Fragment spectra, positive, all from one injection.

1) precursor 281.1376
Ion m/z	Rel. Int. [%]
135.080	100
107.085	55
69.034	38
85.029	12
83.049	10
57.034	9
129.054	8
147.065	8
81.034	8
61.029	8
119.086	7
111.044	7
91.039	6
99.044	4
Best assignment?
Ion formula C15H21O5+; adduct and structure open. Estimated probability 1.00. It comes off at 5.5 min.
Structure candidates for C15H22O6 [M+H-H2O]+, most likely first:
Cc1ccc(C2OC(CO)C(O)C(C(O)CO)O2)cc1C: 27%
Cc1ccc(C2OCC(O)C(C(O)C(O)CO)O2)cc1C: 9%
Cc1ccc(C2OCC(O)C(C(O)C(O)CO)O2)c(C)c1: 7%
not listed: 57%
Annotated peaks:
57.034 C3H5O+
61.029 C2H5O2+
69.034 C4H5O+
81.034 C5H5O+
83.049 C5H7O+ (C10H14O4 lost)
85.029 C4H5O2+ (C11H16O3 lost)
91.039 C3H7O3+ (C12H14O2 lost)
99.044 C5H7O2+ (C10H14O3 lost)
107.085 C8H11+ (C7H10O5 lost)
111.044 C6H7O2+ (C9H14O3 lost)
119.086 C9H11+ (C6H10O5 lost)
129.054 C6H9O3+ (C9H12O2 lost)
135.080 C9H11O+ (C6H10O4 lost)
147.065 C6H11O4+ (C9H10O lost)

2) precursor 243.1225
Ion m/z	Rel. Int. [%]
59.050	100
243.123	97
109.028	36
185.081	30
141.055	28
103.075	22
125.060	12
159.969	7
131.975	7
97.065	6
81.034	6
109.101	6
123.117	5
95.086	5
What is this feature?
Ion formula C12H19O5+; adduct and structure open. Estimated probability 0.99. It comes off at 5.5 min.
Annotated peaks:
59.050 C3H7O+ (C9H12O4 lost)
81.034 C5H5O+ (C7H14O4 lost)
95.086 C7H11+ (C5H8O5 lost)
97.065 C6H9O+ (C6H10O4 lost)
103.075 C5H11O2+ (C7H8O3 lost)
109.028 C6H5O2+ (C6H14O3 lost)
109.101 C8H13+ (C4H6O5 lost)
123.117 C9H15+ (C3H4O5 lost)
125.060 C7H9O2+ (C5H10O3 lost)
141.055 C7H9O3+ (C5H10O2 lost)
185.081 C9H13O4+ (C3H6O lost)
243.123 C12H19O5+ precursor

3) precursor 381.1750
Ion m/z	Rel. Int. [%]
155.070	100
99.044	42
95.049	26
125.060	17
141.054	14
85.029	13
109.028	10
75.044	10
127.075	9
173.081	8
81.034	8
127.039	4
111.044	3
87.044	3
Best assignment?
Ion formula C16H29O10+; adduct and structure open. Estimated probability 0.98. It comes off at 5.7 min.
Structure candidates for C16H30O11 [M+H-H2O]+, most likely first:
COCC1OC(OC2C(COC)OC(O)C(OC)C2O)C(OC)C(O)C1O: 30%
COCC1OC(OC2C(COC)OC(O)C(O)C2OC)C(O)C(OC)C1O: 12%
not listed: 58%
Annotated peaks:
75.044 C3H7O2+
81.034 C5H5O+
85.029 C4H5O2+
95.049 C6H7O+
99.044 C5H7O2+
109.028 C6H5O2+
125.060 C7H9O2+
127.075 C7H11O2+
141.054 C7H9O3+
155.070 C8H11O3+
173.081 C8H13O4+

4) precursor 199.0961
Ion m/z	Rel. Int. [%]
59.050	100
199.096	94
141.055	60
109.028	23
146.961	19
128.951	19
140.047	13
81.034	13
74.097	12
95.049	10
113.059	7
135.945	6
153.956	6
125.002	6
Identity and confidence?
Ion formula C10H15O4+; adduct and structure open. Estimated probability 0.99. It comes off at 5.8 min.
Annotated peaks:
59.050 C3H7O+ (C7H8O3 lost)
81.034 C5H5O+ (C5H10O3 lost)
95.049 C6H7O+ (C4H8O3 lost)
109.028 C6H5O2+ (C4H10O2 lost)
113.059 C6H9O2+ (C4H6O2 lost)
140.047 C7H8O3+•
141.055 C7H9O3+ (C3H6O lost)
199.096 C10H15O4+ precursor

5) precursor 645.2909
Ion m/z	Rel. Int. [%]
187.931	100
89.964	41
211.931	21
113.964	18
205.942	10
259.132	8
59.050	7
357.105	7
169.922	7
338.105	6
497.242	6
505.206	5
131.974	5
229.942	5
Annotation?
Unassigned. It comes off at 5.8 min.

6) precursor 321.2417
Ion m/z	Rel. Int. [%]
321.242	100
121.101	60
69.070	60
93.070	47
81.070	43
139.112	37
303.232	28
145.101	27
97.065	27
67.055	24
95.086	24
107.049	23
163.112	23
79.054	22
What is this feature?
Ion formula C20H33O3+; adduct and structure open. Estimated probability 0.99. It comes off at 5.8 min.
Annotated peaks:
67.055 C5H7+
69.070 C5H9+
79.054 C6H7+
81.070 C6H9+
93.070 C7H9+
95.086 C7H11+
97.065 C6H9O+
107.049 C7H7O+
121.101 C9H13+
139.112 C9H15O+ (C11H18O2 lost)
145.101 C11H13+ (C9H20O3 lost)
163.112 C11H15O+ (C9H18O2 lost)
303.232 C20H31O2+ (H2O lost)
321.242 C20H33O3+ precursor

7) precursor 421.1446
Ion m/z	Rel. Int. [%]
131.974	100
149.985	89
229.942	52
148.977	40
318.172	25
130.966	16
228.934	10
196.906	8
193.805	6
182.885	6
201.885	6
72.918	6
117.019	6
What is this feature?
Not annotated. It comes off at 5.8 min.

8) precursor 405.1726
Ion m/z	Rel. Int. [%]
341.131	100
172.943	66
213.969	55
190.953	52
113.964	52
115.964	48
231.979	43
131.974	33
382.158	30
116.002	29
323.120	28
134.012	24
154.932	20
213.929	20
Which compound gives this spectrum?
Not annotated. It comes off at 5.8 min.

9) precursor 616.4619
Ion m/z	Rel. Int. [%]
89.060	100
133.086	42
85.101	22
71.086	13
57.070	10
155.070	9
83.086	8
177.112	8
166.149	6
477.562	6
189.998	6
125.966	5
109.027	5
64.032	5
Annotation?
Likely formula C30H62O11 ([M+NH4]+, ion C30H66NO11+). Likely class: Organooxygen compounds. Estimated probability 0.98. It comes off at 5.9 min.
Structure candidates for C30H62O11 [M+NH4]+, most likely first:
CCCCCCCCCCOCCOCCOCCOCCOCCOCCOCCOCCOCCOCCO: 48%
CC(C)CCCCCCCOCCOCCOCCOCCOCCOCCOCCOCCOCCOCCO (in silico): 3%
not listed: 49%
Annotated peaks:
57.070 C4H9+
71.086 C5H11+
83.086 C6H11+
85.101 C6H13+
89.060 C4H9O2+
109.027 C6H5O2+
133.086 C6H13O3+
155.070 C8H11O3+
177.112 C8H17O4+

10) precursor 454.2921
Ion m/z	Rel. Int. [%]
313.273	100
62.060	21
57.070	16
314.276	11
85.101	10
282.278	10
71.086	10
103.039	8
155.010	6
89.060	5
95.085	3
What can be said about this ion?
lysophosphatidylethanolamine; LPE 16:0; C21H44NO7P; [M+H]+. It comes off at 6.1 min.
Annotated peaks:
57.070 C4H9+
62.060 C2H8NO+
71.086 C5H11+
85.101 C6H13+
89.060 C4H9O2+
103.039 C4H7O3+
155.010 C3H8O5P+
313.273 C19H37O3+ (C2H8NO4P lost)

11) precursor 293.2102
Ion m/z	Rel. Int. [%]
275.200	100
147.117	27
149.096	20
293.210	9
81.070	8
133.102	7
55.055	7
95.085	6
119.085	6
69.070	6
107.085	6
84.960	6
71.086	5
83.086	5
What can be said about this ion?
Ion formula C18H29O3+; adduct and structure open. Estimated probability 0.99. It comes off at 6.1 min.
Annotated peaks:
55.055 C4H7+
69.070 C5H9+
71.086 C5H11+
81.070 C6H9+
83.086 C6H11+
95.085 C7H11+ (C11H18O3 lost)
107.085 C8H11+ (C10H18O3 lost)
119.085 C9H11+ (C9H18O3 lost)
133.102 C10H13+ (C8H16O3 lost)
147.117 C11H15+ (C7H14O3 lost)
149.096 C10H13O+ (C8H16O2 lost)
275.200 C18H27O2+ (H2O lost)
293.210 C18H29O3+ precursor

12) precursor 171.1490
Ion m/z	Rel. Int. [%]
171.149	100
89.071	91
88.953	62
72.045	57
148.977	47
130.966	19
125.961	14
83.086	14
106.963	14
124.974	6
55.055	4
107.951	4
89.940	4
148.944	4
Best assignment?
Ion formula C9H19N2O+; adduct and structure open. Estimated probability 0.96. It comes off at 6.2 min.
Structure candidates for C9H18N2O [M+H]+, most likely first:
3-Cyclohexyl-1,1-dimethylurea, CN(C)C(=O)NC1CCCCC1: 37%
not listed: 63%
Annotated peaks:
55.055 C4H7+ (C5H12N2O lost)
72.045 C3H6NO+ (C6H13N lost)
83.086 C6H11+ (C3H8N2O lost)
89.071 C3H9N2O+ (C6H10 lost)
171.149 C9H19N2O+ precursor

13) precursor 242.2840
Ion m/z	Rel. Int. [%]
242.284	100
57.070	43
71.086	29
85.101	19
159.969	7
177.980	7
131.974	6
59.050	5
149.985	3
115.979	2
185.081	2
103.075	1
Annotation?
Ion formula C16H36N+; adduct and structure open. Likely class: Organonitrogen compounds. Estimated probability 1.00. It comes off at 6.2 min.
Annotated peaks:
57.070 C4H9+ (C12H27N lost)
71.086 C5H11+ (C11H25N lost)
85.101 C6H13+ (C10H23N lost)
242.284 C16H36N+ precursor

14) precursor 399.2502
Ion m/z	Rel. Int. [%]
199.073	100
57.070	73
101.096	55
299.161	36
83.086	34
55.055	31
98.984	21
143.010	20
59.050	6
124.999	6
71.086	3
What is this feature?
Best structure, with high confidence: Tri(butoxyethyl)phosphate, CCCCOCCOP(=O)(OCCOCCCC)OCCOCCCC (C18H39O7P, [M+H]+). Likely class: Organic phosphoric acids and derivatives. Estimated probability 0.97. It comes off at 6.4 min.
Structure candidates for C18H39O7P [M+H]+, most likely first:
Tri(butoxyethyl)phosphate, CCCCOCCOP(=O)(OCCOCCCC)OCCOCCCC: 97%
not listed: 3%
Annotated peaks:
55.055 C4H7+
57.070 C4H9+ from *CCCC
59.050 C3H7O+
83.086 C6H11+
98.984 H4O4P+
101.096 C6H13O+ from *CCOCCCC
124.999 C2H6O4P+
143.010 C2H8O5P+
199.073 C6H16O5P+
299.161 C12H28O6P+ from *OP(=O)(OCCOCCCC)OCCOCCCC

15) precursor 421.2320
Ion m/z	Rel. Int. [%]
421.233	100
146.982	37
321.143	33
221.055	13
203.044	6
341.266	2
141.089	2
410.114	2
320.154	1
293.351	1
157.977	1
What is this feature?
Likely formula C18H39O7P ([M+Na]+, ion C18H39NaO7P+). Likely class: Organic phosphoric acids and derivatives. Estimated probability 1.00. It comes off at 6.4 min.
Structure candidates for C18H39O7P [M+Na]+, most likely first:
Tri(butoxyethyl)phosphate, CCCCOCCOP(=O)(OCCOCCCC)OCCOCCCC: 17%
not listed: 83%
Annotated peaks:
141.089 C6H14NaO2+
146.982 C2H5NaO4P+
203.044 C6H13NaO4P+
221.055 C6H15NaO5P+
321.143 C12H27NaO6P+ (C6H12O lost)
341.266 C18H38NaO4+ (HPO3 lost)
421.233 C18H39NaO7P+ precursor

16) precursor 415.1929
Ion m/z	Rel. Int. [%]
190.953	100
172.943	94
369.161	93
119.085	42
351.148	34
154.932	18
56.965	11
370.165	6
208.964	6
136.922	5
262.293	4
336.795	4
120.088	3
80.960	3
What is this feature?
No confident match or formula. It comes off at 6.5 min.

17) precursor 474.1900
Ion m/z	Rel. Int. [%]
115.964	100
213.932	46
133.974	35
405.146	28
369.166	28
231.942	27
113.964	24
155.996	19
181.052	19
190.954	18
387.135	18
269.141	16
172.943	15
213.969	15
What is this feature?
Unassigned. It comes off at 6.5 min.

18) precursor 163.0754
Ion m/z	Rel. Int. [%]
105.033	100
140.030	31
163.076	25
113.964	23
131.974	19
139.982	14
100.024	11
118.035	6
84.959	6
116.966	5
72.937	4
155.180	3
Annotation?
Ion formula C10H11O2+; adduct and structure open. Estimated probability 0.94. It comes off at 6.6 min.
Structure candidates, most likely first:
3-hydroxypropyl benzoate, O=C(OCCCO)c1ccccc1 as [M+H-H2O]+: 5%
Benzoylacetone, CC(=O)CC(=O)c1ccccc1 as [M+H]+: 5%
Allyl benzoate, C=CCOC(=O)c1ccccc1 as [M+H]+: 4%
not listed: 86%
Annotated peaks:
105.033 C7H5O+ (C3H6O lost)
163.076 C10H11O2+ precursor

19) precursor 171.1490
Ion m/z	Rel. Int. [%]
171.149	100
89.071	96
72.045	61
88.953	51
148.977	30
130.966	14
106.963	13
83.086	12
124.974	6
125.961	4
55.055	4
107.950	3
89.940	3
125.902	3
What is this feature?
Ion formula C9H19N2O+; adduct and structure open. Estimated probability 0.96. It comes off at 6.7 min.
Structure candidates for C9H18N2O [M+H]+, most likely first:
3-Cyclohexyl-1,1-dimethylurea, CN(C)C(=O)NC1CCCCC1: 37%
not listed: 63%
Annotated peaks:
72.045 C3H6NO+ (C6H13N lost)
83.086 C6H11+ (C3H8N2O lost)
89.071 C3H9N2O+ (C6H10 lost)
171.149 C9H19N2O+ precursor

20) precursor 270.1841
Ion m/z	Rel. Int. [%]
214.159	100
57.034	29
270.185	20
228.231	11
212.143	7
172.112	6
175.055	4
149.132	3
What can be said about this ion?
Likely formula C18H23NO ([M+H]+, ion C18H24NO+). Estimated probability 0.95. It comes off at 6.7 min.
Annotated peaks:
57.034 C3H5O+
172.112 C12H14N+ (C6H10O lost)
212.143 C15H18N+ (C3H6O lost)
214.159 C15H20N+ (C3H4O lost)
270.185 C18H24NO+ precursor

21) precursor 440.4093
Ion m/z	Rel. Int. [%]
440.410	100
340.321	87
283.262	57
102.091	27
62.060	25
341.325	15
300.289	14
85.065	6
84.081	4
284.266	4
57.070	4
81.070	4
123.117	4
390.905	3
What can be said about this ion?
Likely formula C27H53NO3 ([M+H]+, ion C27H54NO3+). Likely class: Fatty Acyls. Estimated probability 0.98. It comes off at 6.8 min.
Structure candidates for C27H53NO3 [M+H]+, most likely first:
CCCCCCCCCCCCCCCC(=O)OCCN1C(C)(C)CC(O)CC1(C)C (in silico): 20%
not listed: 80%
Annotated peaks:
57.070 C4H9+
62.060 C2H8NO+
81.070 C6H9+
84.081 C5H10N+
85.065 C5H9O+
102.091 C5H12NO+
123.117 C9H15+
283.262 C18H35O2+ (C9H19NO lost)
300.289 C18H38NO2+ (C9H16O lost)
340.321 C21H42NO2+ (C6H12O lost)
440.410 C27H54NO3+ precursor

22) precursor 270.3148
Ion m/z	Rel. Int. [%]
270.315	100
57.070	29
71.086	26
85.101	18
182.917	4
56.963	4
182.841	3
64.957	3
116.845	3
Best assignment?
Ion formula C18H40N+; adduct and structure open. Likely class: Organonitrogen compounds. Estimated probability 1.00. It comes off at 6.8 min.
Annotated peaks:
57.070 C4H9+
71.086 C5H11+ (C13H29N lost)
85.101 C6H13+ (C12H27N lost)
270.315 C18H40N+ precursor

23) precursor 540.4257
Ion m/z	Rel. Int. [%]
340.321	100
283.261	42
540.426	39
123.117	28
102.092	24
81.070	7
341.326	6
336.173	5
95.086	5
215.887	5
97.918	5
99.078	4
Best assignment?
Likely formula C31H57NO6 ([M+H]+, ion C31H58NO6+). Likely class: Fatty Acyls. Estimated probability 0.95. It comes off at 6.9 min.
Structure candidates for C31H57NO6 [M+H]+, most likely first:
CCCCCCCCCCCCCCCC(=O)OCCN1C(C)(C)CC(OC(=O)CCC(=O)O)CC1(C)C (in silico): 23%
not listed: 77%
Annotated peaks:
81.070 C6H9+
95.086 C7H11+
102.092 C5H12NO+
123.117 C9H15+
340.321 C21H42NO2+
540.426 C31H58NO6+ precursor

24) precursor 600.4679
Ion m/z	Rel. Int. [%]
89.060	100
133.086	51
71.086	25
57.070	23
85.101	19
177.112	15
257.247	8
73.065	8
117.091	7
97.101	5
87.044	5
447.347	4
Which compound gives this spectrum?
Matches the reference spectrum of Polidocanol. Formula C30H62O10, ion [M+NH4]+, structure CCCCCCCCCCCCOCCOCCOCCOCCOCCOCCOCCOCCOCCO. Chain, branch and double-bond positions are not determined. Compound class: Organooxygen compounds. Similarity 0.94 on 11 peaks. It comes off at 6.9 min.
Annotated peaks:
57.070 C4H9+
71.086 C5H11+
73.065 C4H9O+
85.101 C6H13+
89.060 C4H9O2+
117.091 C6H13O2+
133.086 C6H13O3+
177.112 C8H17O4+
257.247 C16H33O2+

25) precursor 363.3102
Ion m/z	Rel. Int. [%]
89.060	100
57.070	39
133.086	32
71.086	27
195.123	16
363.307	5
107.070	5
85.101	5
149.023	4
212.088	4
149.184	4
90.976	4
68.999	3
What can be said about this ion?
Tentative: 3,6,9,12-Tetraoxatetracosan-1-ol (C20H42O5, [M+H]+), CCCCCCCCCCCCOCCOCCOCCOCCO, or a close isomer. Chain isomers are possible. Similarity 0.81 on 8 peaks. It comes off at 7.0 min.
Annotated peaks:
57.070 C4H9+
71.086 C5H11+
85.101 C6H13+
107.070 C4H11O3+
195.123 C8H19O5+ (C12H24 lost)
363.307 C20H43O5+ precursor

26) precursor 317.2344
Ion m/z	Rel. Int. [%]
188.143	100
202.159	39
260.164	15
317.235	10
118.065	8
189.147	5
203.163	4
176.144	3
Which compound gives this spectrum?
Unassigned. It comes off at 7.0 min.

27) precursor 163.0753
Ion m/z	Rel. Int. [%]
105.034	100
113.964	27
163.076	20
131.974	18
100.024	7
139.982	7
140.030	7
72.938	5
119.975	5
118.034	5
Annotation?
Ion formula C10H11O2+; adduct and structure open. Estimated probability 0.92. It comes off at 7.1 min.
Structure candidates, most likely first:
Benzoylacetone, CC(=O)CC(=O)c1ccccc1 as [M+H]+: 30%
Allyl benzoate, C=CCOC(=O)c1ccccc1 as [M+H]+: 6%
2-hydroxypropyl benzoate, CC(O)COC(=O)c1ccccc1 as [M+H-H2O]+: 5%
3-hydroxypropyl benzoate, O=C(OCCCO)c1ccccc1 as [M+H-H2O]+: 3%
not listed: 56%
Annotated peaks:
105.034 C7H5O+ (C3H6O lost)
163.076 C10H11O2+ precursor

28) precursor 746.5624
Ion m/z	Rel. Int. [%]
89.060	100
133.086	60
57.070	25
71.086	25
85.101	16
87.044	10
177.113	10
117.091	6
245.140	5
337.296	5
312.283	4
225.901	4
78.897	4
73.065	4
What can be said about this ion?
Likely formula C37H76O13 ([M+NH4]+, ion C37H80NO13+). Likely class: Organooxygen compounds. Estimated probability 0.96. It comes off at 7.2 min.
Structure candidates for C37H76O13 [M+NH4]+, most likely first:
CCCCCCCCCCCCCOCCOCCOCCOCCOCCOCCOCCOCCOCCOCCOCCOCCO: 30%
CC(C)CCCCCCCCCCOCCOCCOCCOCCOCCOCCOCCOCCOCCOCCOCCOCCO: 6%
not listed: 64%
Annotated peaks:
57.070 C4H9+
71.086 C5H11+
73.065 C4H9O+
85.101 C6H13+
87.044 C4H7O2+
89.060 C4H9O2+
117.091 C6H13O2+
133.086 C6H13O3+
177.113 C8H17O4+

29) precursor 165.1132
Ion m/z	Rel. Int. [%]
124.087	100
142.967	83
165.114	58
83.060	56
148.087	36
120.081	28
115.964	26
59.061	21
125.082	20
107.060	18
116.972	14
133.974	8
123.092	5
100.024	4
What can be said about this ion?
Ion formula C8H13N4+; adduct and structure open. Estimated probability 1.00. It comes off at 7.2 min.
Annotated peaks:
59.061 C2H7N2+ (C6H6N2 lost)
83.060 C4H7N2+ (C4H6N2 lost)
107.060 C6H7N2+ (C2H6N2 lost)
123.092 C7H11N2+ (CH2N2 lost)
124.087 C6H10N3+ (C2H3N lost)
125.082 C5H9N4+ (C3H4 lost)
148.087 C8H10N3+ (NH3 lost)
165.114 C8H13N4+ precursor

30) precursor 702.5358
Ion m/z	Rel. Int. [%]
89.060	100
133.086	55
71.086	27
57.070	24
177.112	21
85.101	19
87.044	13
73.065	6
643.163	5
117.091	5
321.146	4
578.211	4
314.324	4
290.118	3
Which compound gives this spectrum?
Likely formula C35H72O12 ([M+NH4]+, ion C35H76NO12+). Likely class: Organooxygen compounds. Estimated probability 0.94. It comes off at 7.2 min.
Structure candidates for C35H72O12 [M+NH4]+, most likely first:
CCCCCCCCCCCCCOCCOCCOCCOCCOCCOCCOCCOCCOCCOCCOCCO: 30%
CC(C)CCCCCCCCCCOCCOCCOCCOCCOCCOCCOCCOCCOCCOCCOCCO: 8%
not listed: 62%
Annotated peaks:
57.070 C4H9+
71.086 C5H11+
73.065 C4H9O+
85.101 C6H13+
87.044 C4H7O2+
89.060 C4H9O2+
117.091 C6H13O2+
133.086 C6H13O3+
177.112 C8H17O4+

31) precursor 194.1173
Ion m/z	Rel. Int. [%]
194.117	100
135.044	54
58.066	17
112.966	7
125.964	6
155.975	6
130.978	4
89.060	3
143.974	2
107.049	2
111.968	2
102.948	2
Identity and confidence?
Ion formula C11H16NO2+; adduct and structure open. Estimated probability 0.97. It comes off at 7.3 min.
Annotated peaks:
58.066 C3H8N+ (C8H8O2 lost)
135.044 C8H7O2+ (C3H9N lost)
194.117 C11H16NO2+ precursor

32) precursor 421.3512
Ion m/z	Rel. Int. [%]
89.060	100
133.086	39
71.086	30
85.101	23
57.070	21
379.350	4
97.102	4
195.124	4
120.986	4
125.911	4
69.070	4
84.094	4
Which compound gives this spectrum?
Likely formula C23H48O6 ([M+H]+, ion C23H49O6+). Likely class: Organooxygen compounds. Estimated probability 0.96. It comes off at 7.3 min.
Structure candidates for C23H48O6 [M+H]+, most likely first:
2-[2-[2-[2-(2-tridecoxyethoxy)ethoxy]ethoxy]ethoxy]ethanol, CCCCCCCCCCCCCOCCOCCOCCOCCOCCO: 48%
not listed: 52%
Annotated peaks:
57.070 C4H9+
71.086 C5H11+
85.101 C6H13+
97.102 C7H13+
195.124 C8H19O5+

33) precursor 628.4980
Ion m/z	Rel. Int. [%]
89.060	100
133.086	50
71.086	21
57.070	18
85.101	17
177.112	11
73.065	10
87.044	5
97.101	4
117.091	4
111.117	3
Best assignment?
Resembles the [M+NH4]+ spectrum of Polidocanol (CCCCCCCCCCCCOCCOCCOCCOCCOCCOCCOCCOCCOCCO, m/z 600.4681); the precursor differs by +C2H4. That gives C32H66O10 ([M+NH4]+). Probably C2H4 more (chain two carbons longer, or two methyls); the site is not known. The scaffold is a hypothesis. It comes off at 7.6 min.
Annotated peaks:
57.070 C4H9+
71.086 C5H11+
73.065 C4H9O+
85.101 C6H13+
87.044 C4H7O2+
89.060 C4H9O2+
97.101 C7H13+
111.117 C8H15+
117.091 C6H13O2+
133.086 C6H13O3+
177.112 C8H17O4+

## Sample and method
Species: Homo sapiens
MS platform: Q Exactive
Preparation in this study: Saliva dried, resuspended in 80% methanol-20% water, diluted 5x, injected in 50% MeOH; C18 reverse-phase UHPLC, Thermo Q Exactive, positive ESI, data-dependent MS/MS.
Extract: 80% methanol
Time: 12:00 h
Material: saliva
Data set: SEED - Saliva Dataset
Tags: saliva, human, SEED
Accession: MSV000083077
